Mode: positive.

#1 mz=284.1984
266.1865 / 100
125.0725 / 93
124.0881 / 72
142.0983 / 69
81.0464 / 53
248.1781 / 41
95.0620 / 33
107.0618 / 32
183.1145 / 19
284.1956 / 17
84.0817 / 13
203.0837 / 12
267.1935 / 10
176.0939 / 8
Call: Likely formula C14H25N3O3 ([M+H]+, ion C14H26N3O3+). Retention 0.8 min.
Chance of each structure for C14H25N3O3 [M+H]+: CCCCCC(O)CC(=O)NC(CO)Cc1cnc[nH]1 (in silico) (7%); CCC(O)CCCCC(=O)NC(CO)Cc1cnc[nH]1 (in silico) (3%); O=C(CCCCCCCO)NC(CO)Cc1cnc[nH]1 (in silico) (3%); not listed (87%)
Peak formulas, by exact mass: 266.1865: C14H24N3O2+ loss of H2O; 248.1781: C14H22N3O+ loss of 2 H2O; 183.1145: C9H15N2O2+ loss of C5H11NO; 142.0983: C6H12N3O+ loss of C8H14O2; 125.0725: C6H9N2O+ loss of C8H17NO2; 124.0881: C6H10N3+ loss of C8H16O3; 107.0618: C6H7N2+ loss of C8H19NO3; 95.0620: C5H7N2+ loss of C9H19NO3; 84.0817: C5H10N+; 81.0464: C4H5N2+

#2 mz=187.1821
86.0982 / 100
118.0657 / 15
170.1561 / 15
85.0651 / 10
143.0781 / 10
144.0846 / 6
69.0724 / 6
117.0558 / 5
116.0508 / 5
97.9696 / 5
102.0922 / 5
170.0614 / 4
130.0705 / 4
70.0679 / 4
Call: Likely formula C10H22N2O ([M+H]+, ion C10H23N2O+). Retention 1.0 min.
Peak formulas, by exact mass: 170.1561: C10H20NO+ loss of NH3; 102.0922: C5H12NO+ loss of C5H11N; 86.0982: C5H12N+ loss of C5H11NO; 85.0651: C5H9O+ loss of C5H14N2; 69.0724: C5H9+ loss of C5H14N2O

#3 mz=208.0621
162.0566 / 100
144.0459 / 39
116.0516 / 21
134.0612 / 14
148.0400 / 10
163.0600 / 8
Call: Likely formula C10H9NO4 ([M+H]+, ion C10H10NO4+). Likely class: Indoles and derivatives. Retention 1.5 min.
Chance of each structure for C10H9NO4 [M+H]+: 2-(7-hydroxy-2-oxo-1,3-dihydroindol-3-yl)acetic acid, O=C(O)CC1C(=O)Nc2c(O)cccc21 (14%); 2-(6-hydroxy-2-oxo-1,3-dihydroindol-3-yl)acetic acid, O=C(O)CC1C(=O)Nc2cc(O)ccc21 (5%); 2-(5-hydroxy-2-oxo-1,3-dihydroindol-3-yl)acetic acid, O=C(O)CC1C(=O)Nc2ccc(O)cc21 (in silico) (3%); not listed (78%)
Peak formulas, by exact mass: 162.0566: C9H8NO2+ loss of CH2O2; 148.0400: C8H6NO2+ loss of C2H4O2; 144.0459: C9H6NO+ loss of CH2O2 + H2O; 134.0612: C8H8NO+ loss of C2H2O3; 116.0516: C8H6N+ loss of C2H4O4

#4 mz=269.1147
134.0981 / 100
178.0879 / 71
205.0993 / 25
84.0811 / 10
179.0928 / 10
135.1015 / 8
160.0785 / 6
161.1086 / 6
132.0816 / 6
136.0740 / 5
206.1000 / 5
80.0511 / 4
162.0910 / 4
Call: Likely formula C12H16N2O5 ([M+H]+, ion C12H17N2O5+). Likely class: Carboxylic acids and derivatives. Retention 1.8 min.
Chance of each structure for C12H16N2O5 [M+H]+: NC(CCCCn1c(C=O)ccc1C(=O)O)C(=O)O (in silico) (19%); not listed (81%)
Peak formulas, by exact mass: 205.0993: C11H13N2O2+ loss of CH2O2 + H2O; 178.0879: C10H12NO2+ loss of C2H5NO3; 161.1086: C10H13N2+ loss of C2H4O5; 160.0785: C10H10NO+ loss of C2H7NO4; 134.0981: C9H12N+ loss of C3H5NO5; 132.0816: C9H10N+ loss of C3H7NO5; 84.0811: C5H10N+ loss of C7H7NO5; 80.0511: C5H6N+ loss of C7H11NO5

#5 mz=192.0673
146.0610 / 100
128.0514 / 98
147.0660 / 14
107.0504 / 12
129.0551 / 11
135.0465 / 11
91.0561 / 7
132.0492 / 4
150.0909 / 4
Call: [M+H]+ of C10H9NO3. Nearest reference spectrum (2-oxo-2,3-dihydro-1H-indol-3-yl)acetic acid, O=C(O)CC1C(O)=Nc2ccccc21; the fit is partial, so an isomer is as likely. The isomer 2-oxo-1,2,3,4-tetrahydroquinoline-4-carboxylic acid (O=C1CC(C(=O)O)c2ccccc2N1) fits about as well. Compound class: Organoheterocyclic compounds / Indoles and derivatives. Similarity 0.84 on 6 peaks. Retention 2.3 min.
Peak formulas, by exact mass: 146.0610: C9H8NO+ loss of CH2O2; 128.0514: C9H6N+ loss of CH2O2 + H2O; 91.0561: C7H7+ loss of C3H3NO3

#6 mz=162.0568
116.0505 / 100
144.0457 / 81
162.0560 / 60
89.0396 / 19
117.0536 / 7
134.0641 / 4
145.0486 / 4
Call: Likely formula C9H7NO2 ([M+H]+, ion C9H8NO2+). Retention 2.5 min.
Chance of each structure for C9H7NO2 [M+H]+: 2,4-Quinolinediol, Oc1cc(O)c2ccccc2n1 (18%); 2,8-Quinolinediol, O=c1ccc2cccc(O)c2[nH]1 (6%); quinoline-2,6-diol, Oc1ccc2nc(O)ccc2c1 (4%); 7-hydroxy-1H-quinolin-2-one, O=c1ccc2ccc(O)cc2[nH]1 (4%); not listed (68%)
Peak formulas, by exact mass: 162.0560: C9H8NO2+ precursor; 144.0457: C9H6NO+ loss of H2O; 116.0505: C8H6N+ loss of CH2O2; 89.0396: C7H5+ loss of C2H3NO2

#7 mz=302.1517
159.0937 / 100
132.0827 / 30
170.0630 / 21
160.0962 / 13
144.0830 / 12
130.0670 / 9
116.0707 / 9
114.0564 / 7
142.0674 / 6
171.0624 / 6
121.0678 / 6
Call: Tentative: trp-pro (C16H19N3O3, [M+H]+), NC(Cc1c[nH]c2ccccc12)C(=O)N1CCCC1C(=O)O, or a close isomer. Class: Organic acids and derivatives / Carboxylic acids and derivatives. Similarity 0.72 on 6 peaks. Retention 2.7 min.
Peak formulas, by exact mass: 170.0630: C11H8NO+ loss of C5H12N2O2; 159.0937: C10H11N2+ loss of C6H9NO3; 144.0830: C10H10N+ loss of C6H10N2O3; 132.0827: C9H10N+ loss of C7H10N2O3

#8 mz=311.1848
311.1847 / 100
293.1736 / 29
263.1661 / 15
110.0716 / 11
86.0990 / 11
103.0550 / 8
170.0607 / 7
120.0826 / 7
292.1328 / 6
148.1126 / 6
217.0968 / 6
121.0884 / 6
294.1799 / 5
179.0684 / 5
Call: C13H23N6O3+ fits the precursor and fragments; [M+H]+ of C13H22N6O3. Structure not assigned. Retention 2.8 min.
Peak formulas, by exact mass: 311.1847: C13H23N6O3+ precursor; 293.1736: C13H21N6O2+ loss of H2O; 263.1661: C12H19N6O+ loss of CH4O2; 179.0684: C6H7N6O+ loss of C7H16O2; 148.1126: C10H14N+ loss of C3H9N5O3; 121.0884: C5H13O3+ loss of C8H10N6; 120.0826: C8H10N+ loss of C5H13N5O3; 110.0716: C5H8N3+; 103.0550: C8H7+; 86.0990: C5H12N+

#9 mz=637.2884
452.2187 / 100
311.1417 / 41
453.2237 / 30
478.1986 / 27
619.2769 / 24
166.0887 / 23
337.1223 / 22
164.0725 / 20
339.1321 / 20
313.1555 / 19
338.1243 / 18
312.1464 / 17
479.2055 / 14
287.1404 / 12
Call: Likely formula C33H40N4O9 ([M+H]+, ion C33H41N4O9+). Retention 3.4 min.
Chance of each structure for C33H40N4O9 [M+H]+: CC1=C(CCC(=O)O)C(=Cc2[nH]c(CC3NC(=O)C(C(O)CO)=C3C)c(C)c2CCC(=O)O)N=C1C=C1NC(=O)C(C)=C1CCO (in silico) (6%); Cc1c(C=O)[nH]c(Cc2[nH]c3c(c2C)C(=O)C(C(=O)O)C3c2[nH]c(CC3NC(=O)C(CO)C3C)c(C)c2CCC(=O)O)c1CCO (in silico) (4%); not listed (90%)
Peak formulas, by exact mass: 619.2769: C33H39N4O8+ loss of H2O; 478.1986: C26H28N3O6+ loss of C7H13NO3; 452.2187: C25H30N3O5+ loss of C8H11NO4; 339.1321: C14H19N4O6+; 166.0887: C9H12NO2+; 164.0725: C9H10NO2+

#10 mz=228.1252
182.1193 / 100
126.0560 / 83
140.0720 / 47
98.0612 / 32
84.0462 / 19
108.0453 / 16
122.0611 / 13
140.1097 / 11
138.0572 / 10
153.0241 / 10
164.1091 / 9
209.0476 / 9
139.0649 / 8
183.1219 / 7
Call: Likely formula C11H17NO4 ([M+H]+, ion C11H18NO4+). Likely class: Carboxylic acids and derivatives. Retention 3.4 min.
Peak formulas, by exact mass: 182.1193: C10H16NO2+ loss of CH2O2; 164.1091: C10H14NO+ loss of CH2O2 + H2O; 140.1097: C8H14NO+ loss of C3H4O3; 140.0720: C7H10NO2+ loss of C4H8O2; 138.0572: C7H8NO2+ loss of C4H10O2; 126.0560: C6H8NO2+ loss of C5H10O2; 122.0611: C7H8NO+ loss of C4H10O3; 108.0453: C6H6NO+ loss of C5H12O3; 98.0612: C5H8NO+ loss of C6H10O3; 84.0462: C4H6NO+ loss of C7H12O3

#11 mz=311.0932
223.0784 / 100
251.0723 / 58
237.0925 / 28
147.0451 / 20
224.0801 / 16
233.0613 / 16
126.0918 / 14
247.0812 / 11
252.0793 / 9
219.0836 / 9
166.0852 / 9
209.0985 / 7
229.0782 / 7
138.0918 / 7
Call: Composition C18H15O5+; not identified further. Retention 3.5 min.
Peak formulas, by exact mass: 251.0723: C16H11O3+ loss of C2H4O2; 237.0925: C16H13O2+ loss of C2H2O3; 233.0613: C16H9O2+ loss of C2H6O3; 223.0784: C15H11O2+ loss of C3H4O3; 219.0836: C16H11O+ loss of C2H4O4; 209.0985: C15H13O+ loss of C3H2O4; 147.0451: C9H7O2+ loss of C9H8O3

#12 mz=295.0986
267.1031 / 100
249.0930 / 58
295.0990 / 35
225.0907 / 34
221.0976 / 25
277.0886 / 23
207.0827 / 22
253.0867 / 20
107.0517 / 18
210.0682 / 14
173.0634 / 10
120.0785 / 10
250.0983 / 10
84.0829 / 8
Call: Composition C18H15O4+; not identified further. Retention 3.6 min.
Peak formulas, by exact mass: 295.0990: C18H15O4+ precursor; 277.0886: C18H13O3+ loss of H2O; 267.1031: C17H15O3+ loss of CO; 253.0867: C16H13O3+ loss of C2H2O; 249.0930: C17H13O2+ loss of CH2O2; 225.0907: C15H13O2+ loss of C3H2O2; 221.0976: C16H13O+ loss of C2H2O3; 207.0827: C15H11O+ loss of C3H4O3; 173.0634: C11H9O2+ loss of C7H6O2; 107.0517: C7H7O+ loss of C11H8O3

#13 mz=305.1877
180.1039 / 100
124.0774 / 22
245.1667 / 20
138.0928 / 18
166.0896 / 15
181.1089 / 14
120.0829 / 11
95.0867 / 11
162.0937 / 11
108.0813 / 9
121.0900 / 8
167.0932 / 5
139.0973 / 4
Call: Composition C17H25N2O3+; not identified further. Retention 3.7 min.
Peak formulas, by exact mass: 245.1667: C15H21N2O+ loss of C2H4O2; 180.1039: C10H14NO2+ loss of C7H11NO; 166.0896: C9H12NO2+ loss of C8H13NO; 162.0937: C10H12NO+ loss of C7H13NO2; 138.0928: C8H12NO+ loss of C9H13NO2; 124.0774: C7H10NO+ loss of C10H15NO2; 120.0829: C8H10N+ loss of C9H15NO3; 108.0813: C7H10N+ loss of C10H15NO3; 95.0867: C7H11+

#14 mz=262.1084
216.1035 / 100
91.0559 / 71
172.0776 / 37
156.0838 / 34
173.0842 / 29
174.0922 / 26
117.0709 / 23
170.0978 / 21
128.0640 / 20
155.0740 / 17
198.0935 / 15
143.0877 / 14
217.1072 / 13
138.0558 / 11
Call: Likely formula C14H15NO4 ([M+H]+, ion C14H16NO4+). Retention 3.7 min.
Peak formulas, by exact mass: 216.1035: C13H14NO2+ loss of CH2O2; 198.0935: C13H12NO+ loss of CH2O2 + H2O; 174.0922: C11H12NO+ loss of C3H4O3; 173.0842: C8H13O4+ loss of C6H3N; 172.0776: C11H10NO+ loss of C3H6O3; 170.0978: C12H12N+ loss of C2H4O4; 156.0838: C11H10N+ loss of C3H6O4; 143.0877: C11H11+ loss of C3H5NO4; 138.0558: C7H8NO2+ loss of C7H8O2; 117.0709: C9H9+ loss of C5H7NO4; 91.0559: C7H7+ loss of C7H9NO4

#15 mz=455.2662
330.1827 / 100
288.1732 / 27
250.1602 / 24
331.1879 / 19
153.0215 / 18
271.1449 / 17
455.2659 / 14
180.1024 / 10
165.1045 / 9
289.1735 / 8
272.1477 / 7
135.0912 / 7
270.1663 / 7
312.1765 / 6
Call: Composition C25H35N4O4+; not identified further. Retention 3.9 min.
Peak formulas, by exact mass: 455.2659: C25H35N4O4+ precursor; 330.1827: C18H24N3O3+ loss of C7H11NO; 289.1735: C20H21N2+ loss of C5H14N2O4; 288.1732: C16H22N3O2+ loss of C9H13NO2; 165.1045: C9H13N2O+; 153.0215: C7H5O4+; 135.0912: C8H11N2+

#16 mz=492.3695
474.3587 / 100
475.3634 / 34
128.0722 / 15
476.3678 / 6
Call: Likely formula C29H49NO5 ([M+H]+, ion C29H50NO5+). Likely class: Steroids and steroid derivatives. Retention 4.0 min.
Peak formulas, by exact mass: 474.3587: C29H48NO4+ loss of H2O; 128.0722: C6H10NO2+

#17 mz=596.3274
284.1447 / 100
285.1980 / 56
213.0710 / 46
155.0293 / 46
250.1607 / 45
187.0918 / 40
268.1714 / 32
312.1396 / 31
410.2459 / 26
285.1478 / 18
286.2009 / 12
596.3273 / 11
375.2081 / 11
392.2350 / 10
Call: Likely formula C32H45N5O4S ([M+H]+, ion C32H46N5O4S+). Likely class: Carboxylic acids and derivatives. Retention 4.3 min.
Chance of each structure for C32H45N5O4S [M+H]+: CC(C)C(NC(=O)N(C)Cc1csc(C(C)(C)O)n1)C(=O)NC(Cc1ccccc1)CC(O)C(N)Cc1ccccc1 (55%); CC(C)C1=NC(CN(C)C(=O)NC(C(=O)NC(Cc2ccccc2)CC(O)C(N)Cc2ccccc2)C(C)C)=CS1=O (4%); CC(C)c1scc(CN(C)C(=O)NC(C(=O)NC(Cc2ccccc2)CC(O)C(N)Cc2ccccc2)C(C)C)[n+]1[O-] (3%); not listed (38%)
Peak formulas, by exact mass: 596.3273: C32H46N5O4S+ precursor; 187.0918: C8H15N2OS+; 155.0293: C6H7N2OS+

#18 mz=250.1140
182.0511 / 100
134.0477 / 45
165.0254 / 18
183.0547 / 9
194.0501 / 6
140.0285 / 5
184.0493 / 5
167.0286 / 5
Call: Likely formula C11H15N5S ([M+H]+, ion C11H16N5S+). Likely class: Imidazopyrimidines. Retention 4.4 min.
Chance of each structure for C11H15N5S [M+H]+: N-(3-methylbut-2-enyl)-2-methylsulfanyl-7H-purin-6-amine, CSc1nc(NCC=C(C)C)c2[nH]cnc2n1 (34%); not listed (66%)
Peak formulas, by exact mass: 194.0501: C7H8N5S+ loss of C4H8; 182.0511: C6H8N5S+ loss of C5H8; 165.0254: C6H5N4S+ loss of C5H11N; 140.0285: C5H6N3S+ loss of C6H10N2; 134.0477: C5H4N5+ loss of C6H12S

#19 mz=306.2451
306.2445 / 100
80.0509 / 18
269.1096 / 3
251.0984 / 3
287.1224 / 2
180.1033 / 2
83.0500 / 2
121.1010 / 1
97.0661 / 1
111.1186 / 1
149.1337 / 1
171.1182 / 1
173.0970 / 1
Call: Composition C19H32NO2+; not identified further. Retention 4.6 min.
Peak formulas, by exact mass: 306.2445: C19H32NO2+ precursor; 180.1033: C10H14NO2+ loss of C9H18; 149.1337: C11H17+ loss of C8H15NO2; 121.1010: C9H13+ loss of C10H19NO2; 111.1186: C8H15+ loss of C11H17NO2; 97.0661: C6H9O+; 83.0500: C5H7O+; 80.0509: C5H6N+

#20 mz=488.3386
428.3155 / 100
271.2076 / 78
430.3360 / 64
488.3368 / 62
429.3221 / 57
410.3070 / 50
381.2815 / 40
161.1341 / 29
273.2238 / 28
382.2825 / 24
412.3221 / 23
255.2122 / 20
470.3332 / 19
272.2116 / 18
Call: Likely formula C29H45NO5 ([M+H]+, ion C29H46NO5+). Likely class: Steroids and steroid derivatives. Retention 4.8 min.
Peak formulas, by exact mass: 488.3368: C29H46NO5+ precursor; 470.3332: C29H44NO4+ loss of H2O; 430.3360: C27H44NO3+ loss of C2H2O2; 428.3155: C27H42NO3+ loss of C2H4O2; 410.3070: C27H40NO2+ loss of C2H6O3; 381.2815: C26H37O2+ loss of C3H9NO3; 273.2238: C19H29O+; 271.2076: C19H27O+; 255.2122: C19H27+; 161.1341: C12H17+

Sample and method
Organism: Homo sapiens
Acquired on: maXis
Preparation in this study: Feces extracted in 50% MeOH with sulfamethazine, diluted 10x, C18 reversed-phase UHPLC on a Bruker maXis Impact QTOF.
Sample metadata: material: feces; method: C18 RP-UHPLC, Bruker maXis Impact; extract: 50% methanol; treatment: no buffer; clinical group: HIV infection with opioid and methamphetamine addiction
Data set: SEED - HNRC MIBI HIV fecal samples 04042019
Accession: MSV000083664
